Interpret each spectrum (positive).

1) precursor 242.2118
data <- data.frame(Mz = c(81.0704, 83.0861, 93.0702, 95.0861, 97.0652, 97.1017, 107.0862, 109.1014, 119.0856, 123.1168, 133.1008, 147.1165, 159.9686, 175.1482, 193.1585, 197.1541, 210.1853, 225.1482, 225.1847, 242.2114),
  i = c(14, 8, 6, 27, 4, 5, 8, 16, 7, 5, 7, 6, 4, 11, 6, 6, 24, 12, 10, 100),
  ion = c("C6H9+", "C6H11+", "C7H9+", "C7H11+", "C6H9O+", "C7H13+", "C8H11+", "C8H13+", "C9H11+", "C9H15+", "C10H13+", "C11H15+", NA, "C13H19+", "C13H21O+", "C12H21O2+", "C13H24NO+", NA, "C14H25O2+", "precursor"))
Assignment: The ion is C14H28NO2+. Observed at 6.2 min.

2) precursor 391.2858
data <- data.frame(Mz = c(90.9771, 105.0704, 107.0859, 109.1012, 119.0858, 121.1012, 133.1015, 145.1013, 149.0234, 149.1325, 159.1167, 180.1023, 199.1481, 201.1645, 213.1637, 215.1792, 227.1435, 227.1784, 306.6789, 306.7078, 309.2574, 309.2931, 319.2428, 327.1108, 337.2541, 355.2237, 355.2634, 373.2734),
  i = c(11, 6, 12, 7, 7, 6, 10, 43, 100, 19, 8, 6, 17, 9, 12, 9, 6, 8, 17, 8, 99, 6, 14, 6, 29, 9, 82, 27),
  ion = c(NA, "C8H9+", "C8H11+", "C8H13+", "C9H11+", "C9H13+", "C10H13+", "C11H13+", "C8H5O3+", "C11H17+", "C12H15+", NA, "C15H19+", "C15H21+", "C16H21+", "C16H23+", NA, "C17H23+", NA, NA, "C23H33+", NA, "C24H31+", NA, "C24H33O+", NA, "C24H35O2+", "C24H37O3+"))
Assignment: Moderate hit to 12-Ketolithocholic acid, CC(CCC(=O)O)C1CCC2C3CCC4CC(O)CCC4(C)C3CC(=O)C12C; C24H38O4 as [M+H]+. The formula is firmer than the structure. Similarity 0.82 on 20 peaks. Observed at 6.3 min.

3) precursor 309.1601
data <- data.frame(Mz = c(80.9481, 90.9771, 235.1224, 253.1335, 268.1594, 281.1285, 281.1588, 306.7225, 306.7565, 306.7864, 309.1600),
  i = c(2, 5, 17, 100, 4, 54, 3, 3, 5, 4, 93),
  ion = c(NA, NA, "C16H15N2+", "C16H17N2O+", NA, "C17H17N2O2+", NA, NA, NA, NA, "precursor"))
Assignment: Likely formula C19H20N2O2 ([M+H]+, ion C19H21N2O2+). Observed at 6.3 min.
Possible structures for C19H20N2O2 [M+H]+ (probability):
CCOC(=O)Cc1c(-c2ccc(C)cc2)nc2ccc(C)cn12, p=46%
CCC12CCC(=O)Nc3ccccc3-c3ccn(c31)C(=O)CC2, p=19%
other, p=35%

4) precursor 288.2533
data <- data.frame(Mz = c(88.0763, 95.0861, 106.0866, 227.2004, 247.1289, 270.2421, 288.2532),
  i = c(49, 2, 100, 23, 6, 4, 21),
  ion = c("C4H10NO+", NA, "C4H12NO2+", "C14H27O2+", NA, "C16H32NO2+", "precursor"))
Assignment: [M+H]+ of C16H33NO3: Lauryl diethanolamide, CCCCCCCCCCCC(=O)N(CCO)CCO, or an isomer much like it. Class: Fatty Acyls. Observed at 6.3 min.
Possible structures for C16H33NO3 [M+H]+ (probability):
Lauryl diethanolamide, CCCCCCCCCCCC(=O)N(CCO)CCO, p=16%
other, p=84%

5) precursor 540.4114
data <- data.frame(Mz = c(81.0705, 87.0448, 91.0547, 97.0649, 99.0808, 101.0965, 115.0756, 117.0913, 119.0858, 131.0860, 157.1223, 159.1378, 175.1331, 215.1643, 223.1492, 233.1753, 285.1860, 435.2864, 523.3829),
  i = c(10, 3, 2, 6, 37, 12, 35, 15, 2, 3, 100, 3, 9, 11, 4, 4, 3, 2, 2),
  ion = c("C6H9+", NA, NA, "C6H9O+", "C6H11O+", "C6H13O+", "C6H11O2+", "C6H13O2+", NA, NA, "C9H17O2+", NA, "C9H19O3+", "C12H23O3+", NA, "C12H25O4+", NA, NA, NA))
Assignment: Likely formula C27H54O9 ([M+NH4]+, ion C27H58NO9+). Class: Organooxygen compounds. Observed at 6.5 min.
Possible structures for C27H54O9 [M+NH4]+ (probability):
C=CCOCC(C)OCC(C)OCC(C)OCC(C)OCC(C)OCC(C)OCC(C)OCC(C)O (in silico), p=20%
other, p=80%

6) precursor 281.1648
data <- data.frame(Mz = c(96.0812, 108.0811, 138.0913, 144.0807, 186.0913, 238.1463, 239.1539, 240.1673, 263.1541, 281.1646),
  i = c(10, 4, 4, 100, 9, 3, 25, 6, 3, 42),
  ion = c("C6H10N+", NA, NA, "C10H10N+", "C12H12NO+", NA, "C16H19N2+", NA, NA, "precursor"))
Assignment: Tentative composition C18H21N2O+. Observed at 6.5 min.

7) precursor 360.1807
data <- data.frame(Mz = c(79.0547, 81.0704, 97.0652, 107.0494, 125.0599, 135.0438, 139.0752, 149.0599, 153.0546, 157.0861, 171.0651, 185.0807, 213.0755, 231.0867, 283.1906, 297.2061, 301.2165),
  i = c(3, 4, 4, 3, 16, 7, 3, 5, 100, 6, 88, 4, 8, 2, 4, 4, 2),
  ion = c(NA, NA, NA, NA, "C7H9O2+", "C8H7O2+", NA, "C9H9O2+", "C8H9O3+", "C8H13O3+", "C8H11O4+", NA, "C10H13O5+", NA, NA, NA, NA))
Assignment: The ion is C20H26NO5+. Class: Benzene and substituted derivatives. Observed at 6.6 min.
Possible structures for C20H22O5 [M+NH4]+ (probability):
Di(propylene glycol) dibenzoate, CC(COCC(C)OC(=O)c1ccccc1)OC(=O)c1ccccc1, p=30%
2-(2-benzoyloxypropoxy)propyl benzoate, CC(COC(=O)c1ccccc1)OCC(C)OC(=O)c1ccccc1, p=16%
3-(3-benzoyloxypropoxy)propyl benzoate, O=C(OCCCOCCCOC(=O)c1ccccc1)c1ccccc1, p=8%
2-(1-benzoyloxypropan-2-yloxy)propyl benzoate, CC(COC(=O)c1ccccc1)OC(C)COC(=O)c1ccccc1, p=4%
other, p=42%

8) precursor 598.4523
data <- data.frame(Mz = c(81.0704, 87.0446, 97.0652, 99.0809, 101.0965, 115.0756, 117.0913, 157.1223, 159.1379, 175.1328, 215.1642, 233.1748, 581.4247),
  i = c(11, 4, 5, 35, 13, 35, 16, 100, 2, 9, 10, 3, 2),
  ion = c("C6H9+", NA, "C6H9O+", "C6H11O+", "C6H13O+", "C6H11O2+", "C6H13O2+", "C9H17O2+", NA, "C9H19O3+", "C12H23O3+", NA, NA))
Assignment: Likely formula C30H60O10 ([M+NH4]+, ion C30H64NO10+). Class: Organooxygen compounds. Observed at 6.6 min.
Possible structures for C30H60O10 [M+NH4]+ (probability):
C=CCOCC(C)OCC(C)OCC(C)OCC(C)OCC(C)OCC(C)OCC(C)OCC(C)OCC(C)O (in silico), p=16%
C=CCOC(C)COC(C)COC(C)COC(C)COC(C)COC(C)COC(C)COC(C)COC(C)CO (in silico), p=4%
1,5,9,13,17,21,25,29,33,37-decaoxacyclotetracontane, C1COCCCOCCCOCCCOCCCOCCCOCCCOCCCOCCCOCCCOC1, p=3%
other, p=77%

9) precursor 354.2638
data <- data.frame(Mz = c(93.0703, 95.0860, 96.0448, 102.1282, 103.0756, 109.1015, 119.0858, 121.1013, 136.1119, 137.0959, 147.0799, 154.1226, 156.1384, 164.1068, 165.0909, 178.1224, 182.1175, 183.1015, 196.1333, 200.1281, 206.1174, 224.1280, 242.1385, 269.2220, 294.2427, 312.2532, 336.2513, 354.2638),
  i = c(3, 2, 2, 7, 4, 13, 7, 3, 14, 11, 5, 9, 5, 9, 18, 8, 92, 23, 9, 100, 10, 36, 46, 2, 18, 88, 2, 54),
  ion = c(NA, NA, NA, "C6H16N+", "C5H11O2+", "C8H13+", "C9H11+", NA, "C9H14N+", "C9H13O+", "C10H11O+", "C9H16NO+", "C9H18NO+", "C10H14NO+", "C10H13O2+", "C11H16NO+", "C10H16NO2+", "C10H15O3+", "C11H18NO2+", "C10H18NO3+", NA, "C12H18NO3+", "C12H20NO4+", NA, "C18H32NO2+", "C18H34NO3+", NA, "precursor"))
Assignment: The ion is C20H36NO4+. Observed at 6.7 min.

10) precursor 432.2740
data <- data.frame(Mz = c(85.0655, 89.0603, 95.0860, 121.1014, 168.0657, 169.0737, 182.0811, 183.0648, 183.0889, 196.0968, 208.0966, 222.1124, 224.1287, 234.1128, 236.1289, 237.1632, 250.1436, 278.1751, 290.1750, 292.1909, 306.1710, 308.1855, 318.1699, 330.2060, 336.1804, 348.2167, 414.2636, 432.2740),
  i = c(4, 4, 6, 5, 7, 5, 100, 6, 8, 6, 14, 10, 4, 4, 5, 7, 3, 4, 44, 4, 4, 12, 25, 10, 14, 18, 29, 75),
  ion = c(NA, NA, "C7H11+", "C9H13+", "C8H10NO3+", NA, "C9H12NO3+", "C9H11O4+", NA, "C10H14NO3+", "C11H14NO3+", "C12H16NO3+", "C12H18NO3+", NA, "C13H18NO3+", "C18H21+", NA, "C16H24NO3+", "C17H24NO3+", NA, NA, "C17H26NO4+", "C18H24NO4+", "C20H28NO3+", "C18H26NO5+", "C20H30NO4+", "C25H36NO4+", "precursor"))
Assignment: Likely formula C25H37NO5 ([M+H]+, ion C25H38NO5+). Observed at 6.7 min.

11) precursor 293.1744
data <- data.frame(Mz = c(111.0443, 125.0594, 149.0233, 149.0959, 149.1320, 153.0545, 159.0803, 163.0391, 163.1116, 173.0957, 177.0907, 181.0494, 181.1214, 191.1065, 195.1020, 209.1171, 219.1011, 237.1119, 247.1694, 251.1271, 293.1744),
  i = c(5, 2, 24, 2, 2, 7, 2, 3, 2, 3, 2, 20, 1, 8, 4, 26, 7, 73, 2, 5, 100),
  ion = c("C6H7O2+", NA, "C8H5O3+", NA, NA, "C8H9O3+", NA, NA, NA, NA, NA, "C9H9O4+", NA, "C12H15O2+", "C11H15O3+", "C12H17O3+", "C13H15O3+", "C13H17O4+", NA, "C14H19O4+", "precursor"))
Assignment: Likely formula C17H24O4 ([M+H]+, ion C17H25O4+). Observed at 6.8 min.

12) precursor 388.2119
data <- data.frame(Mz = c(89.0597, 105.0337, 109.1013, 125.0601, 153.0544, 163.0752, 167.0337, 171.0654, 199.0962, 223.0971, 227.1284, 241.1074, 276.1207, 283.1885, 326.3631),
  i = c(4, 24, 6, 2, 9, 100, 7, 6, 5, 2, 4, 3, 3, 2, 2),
  ion = c(NA, "C7H5O+", "C8H13+", NA, "C8H9O3+", "C10H11O2+", "C8H7O4+", "C8H11O4+", "C10H15O4+", NA, "C12H19O4+", NA, NA, NA, NA))
Assignment: The ion is C22H30NO5+. Observed at 6.8 min.

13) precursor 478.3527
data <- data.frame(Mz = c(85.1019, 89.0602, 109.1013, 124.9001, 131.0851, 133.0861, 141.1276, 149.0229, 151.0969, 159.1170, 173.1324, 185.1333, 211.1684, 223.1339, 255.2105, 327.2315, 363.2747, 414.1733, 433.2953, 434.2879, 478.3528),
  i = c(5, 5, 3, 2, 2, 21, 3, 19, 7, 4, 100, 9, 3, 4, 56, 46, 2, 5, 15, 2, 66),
  ion = c("C6H13+", NA, NA, NA, NA, NA, NA, "C8H5O3+", "C6H15O4+", NA, "C13H17+", "C14H17+", NA, NA, "C19H27+", NA, NA, NA, "C26H41O5+", NA, "precursor"))
Assignment: Likely formula C28H44O5 ([M+NH4]+, ion C28H48NO5+). Class: Prenol lipids. Observed at 6.9 min.
Possible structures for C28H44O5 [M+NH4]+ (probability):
CCOCCOCCOCCOC(=O)C1(C)CCCC2(C)c3ccc(C(C)C)cc3CCC12 (in silico), p=20%
other, p=80%

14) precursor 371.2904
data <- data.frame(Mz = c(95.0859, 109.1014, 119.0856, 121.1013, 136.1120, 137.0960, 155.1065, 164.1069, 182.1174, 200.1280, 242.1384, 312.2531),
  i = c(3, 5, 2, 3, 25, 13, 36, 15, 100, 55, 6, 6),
  ion = c(NA, "C8H13+", NA, NA, "C9H14N+", "C9H13O+", "C9H15O2+", "C10H14NO+", "C10H16NO2+", "C10H18NO3+", "C12H20NO4+", "C18H34NO3+"))
Assignment: Likely formula C20H35NO4 ([M+NH4]+, ion C20H39N2O4+). Class: Fatty Acyls. Observed at 6.9 min.

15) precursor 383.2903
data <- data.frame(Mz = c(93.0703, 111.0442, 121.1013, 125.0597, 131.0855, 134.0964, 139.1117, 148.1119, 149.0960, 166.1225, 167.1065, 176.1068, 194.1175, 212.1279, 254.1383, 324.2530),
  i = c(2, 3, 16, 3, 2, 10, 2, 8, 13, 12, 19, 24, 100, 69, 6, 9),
  ion = c(NA, NA, "C9H13+", NA, NA, "C9H12N+", NA, "C10H14N+", "C10H13O+", "C10H16NO+", "C10H15O2+", "C11H14NO+", "C11H16NO2+", "C11H18NO3+", "C13H20NO4+", "C19H34NO3+"))
Assignment: Likely formula C21H35NO4 ([M+NH4]+, ion C21H39N2O4+). Observed at 7.0 min.

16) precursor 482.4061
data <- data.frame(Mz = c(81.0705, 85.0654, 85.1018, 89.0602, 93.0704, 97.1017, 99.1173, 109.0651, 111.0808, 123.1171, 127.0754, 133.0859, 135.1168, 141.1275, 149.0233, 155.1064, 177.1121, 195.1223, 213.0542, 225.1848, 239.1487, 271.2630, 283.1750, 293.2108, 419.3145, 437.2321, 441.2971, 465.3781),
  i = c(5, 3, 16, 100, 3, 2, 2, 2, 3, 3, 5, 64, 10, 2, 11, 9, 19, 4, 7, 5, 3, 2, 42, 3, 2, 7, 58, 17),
  ion = c("C6H9+", NA, "C6H13+", NA, NA, NA, NA, NA, NA, NA, "C7H11O2+", NA, "C10H15+", NA, NA, "C9H15O2+", NA, NA, NA, "C14H25O2+", NA, NA, "C12H27O7+", NA, NA, NA, NA, "C25H53O7+"))
Assignment: Likely formula C25H52O7 ([M+NH4]+, ion C25H56NO7+). Class: Organooxygen compounds. Observed at 7.1 min.
Possible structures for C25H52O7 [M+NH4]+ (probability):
CCCCCCCCCCCCCOCCOCCOCCOCCOCCOCCO, p=22%
CCCCCCCCCCCC(C)OCCOCCOCCOCCOCCOCCO (in silico), p=6%
other, p=72%

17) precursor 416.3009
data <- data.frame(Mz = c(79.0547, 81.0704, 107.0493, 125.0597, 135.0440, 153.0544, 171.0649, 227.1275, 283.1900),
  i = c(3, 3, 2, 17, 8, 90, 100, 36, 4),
  ion = c(NA, NA, NA, "C7H9O2+", "C8H7O2+", "C8H9O3+", "C8H11O4+", "C12H19O4+", "C16H27O4+"))
Assignment: The ion is C22H42NO6+. Class: Carboxylic acids and derivatives. Observed at 7.2 min.

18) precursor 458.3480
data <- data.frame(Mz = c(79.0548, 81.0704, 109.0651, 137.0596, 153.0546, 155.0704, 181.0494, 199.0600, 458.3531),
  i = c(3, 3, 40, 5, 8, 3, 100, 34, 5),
  ion = c(NA, NA, "C7H9O+", "C8H9O2+", "C8H9O3+", NA, "C9H9O4+", "C9H11O5+", "precursor"))
Assignment: The ion is C25H48NO6+. Observed at 7.3 min.

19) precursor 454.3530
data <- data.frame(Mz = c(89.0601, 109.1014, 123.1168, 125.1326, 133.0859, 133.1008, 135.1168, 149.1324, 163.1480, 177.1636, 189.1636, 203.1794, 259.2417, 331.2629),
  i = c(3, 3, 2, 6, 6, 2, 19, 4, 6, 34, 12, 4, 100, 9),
  ion = c(NA, NA, NA, "C9H17+", NA, NA, "C10H15+", NA, "C12H19+", "C13H21+", "C14H21+", NA, "C19H31+", NA))
Assignment: The ion is C26H48NO5+. Observed at 7.3 min.

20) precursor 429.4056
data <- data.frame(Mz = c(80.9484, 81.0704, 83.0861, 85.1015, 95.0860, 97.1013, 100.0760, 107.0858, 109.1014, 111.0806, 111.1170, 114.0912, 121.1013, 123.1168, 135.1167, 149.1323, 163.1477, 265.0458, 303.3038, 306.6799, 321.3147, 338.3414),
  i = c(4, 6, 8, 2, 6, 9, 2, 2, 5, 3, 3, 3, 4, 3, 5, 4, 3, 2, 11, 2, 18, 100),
  ion = c(NA, "C6H9+", "C6H11+", NA, "C7H11+", "C7H13+", NA, NA, "C8H13+", NA, NA, NA, NA, NA, "C10H15+", NA, NA, NA, "C22H39+", NA, "C22H41O+", "C22H44NO+"))
Assignment: The ion is C25H53N2O3+. Observed at 7.4 min.

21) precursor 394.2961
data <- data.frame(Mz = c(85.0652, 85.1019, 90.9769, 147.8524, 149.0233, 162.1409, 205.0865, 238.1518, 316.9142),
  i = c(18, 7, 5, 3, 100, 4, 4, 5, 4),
  ion = c("C5H9O+", "C6H13+", NA, NA, "C8H5O3+", NA, "C12H13O3+", NA, NA))
Assignment: Likely formula C23H36O4 ([M+NH4]+, ion C23H40NO4+). Class: Benzene and substituted derivatives. Observed at 7.4 min.

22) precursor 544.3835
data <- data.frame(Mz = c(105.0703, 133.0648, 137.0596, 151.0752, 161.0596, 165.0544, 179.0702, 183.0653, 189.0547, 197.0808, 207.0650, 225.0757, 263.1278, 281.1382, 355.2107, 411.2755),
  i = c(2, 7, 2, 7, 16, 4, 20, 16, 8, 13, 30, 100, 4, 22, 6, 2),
  ion = c(NA, "C9H9O+", NA, "C9H11O2+", "C10H9O2+", NA, "C10H11O3+", NA, NA, NA, NA, NA, NA, NA, NA, NA))
Assignment: Ion C31H55NNaO3S+; neutral C31H55NO3S, RDBE 5; structure open. Observed at 7.4 min.

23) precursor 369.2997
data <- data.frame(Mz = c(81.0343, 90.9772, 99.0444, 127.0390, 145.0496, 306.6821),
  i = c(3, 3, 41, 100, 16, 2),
  ion = c(NA, NA, "C5H7O2+", "C6H7O3+", "C6H9O4+", NA))
Assignment: Likely formula C22H40O4 ([M+H]+, ion C22H41O4+). Class: Fatty Acyls. Observed at 7.8 min.

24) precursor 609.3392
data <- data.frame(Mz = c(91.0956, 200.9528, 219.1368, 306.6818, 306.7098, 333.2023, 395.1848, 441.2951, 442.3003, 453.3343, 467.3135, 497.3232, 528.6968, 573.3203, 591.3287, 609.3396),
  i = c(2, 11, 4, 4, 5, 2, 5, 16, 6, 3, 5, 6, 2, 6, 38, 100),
  ion = c(NA, NA, NA, NA, NA, "C18H30NaO4+", NA, "C26H42NaO4+", NA, NA, NA, NA, NA, NA, "C34H48NaO7+", "precursor"))
Assignment: Likely formula C34H50O8 ([M+Na]+, ion C34H50NaO8+). Observed at 8.0 min.
Possible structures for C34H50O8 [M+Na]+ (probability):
Tetronomycin, C=C1OC(=O)C(C(=O)C(C)C2C(C)CCCC2C=C(CO)C2OC(C=CCC3CCC(C(C)OC)O3)CCC2C)=C1O, p=24%
CCC(C)C1OC2(CCC1C)CC1CC(CC(O)C(C)=CC(C)C=CC=C3COC4C(O)C(C)=CC(C(=O)O1)C34O)O2, p=4%
other, p=72%

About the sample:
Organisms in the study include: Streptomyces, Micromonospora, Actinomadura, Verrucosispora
Mass spectrometer: Q Exactive
Preparation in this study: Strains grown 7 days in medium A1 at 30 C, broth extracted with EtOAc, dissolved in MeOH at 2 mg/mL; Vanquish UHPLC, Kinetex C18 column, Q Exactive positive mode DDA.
Time: 7 days
Strain: PTE-085
Medium: medium A1
Material: bacterial culture crude extract
Method: Q Exactive, C18, positive mode
Extract: ethyl acetate
Dataset: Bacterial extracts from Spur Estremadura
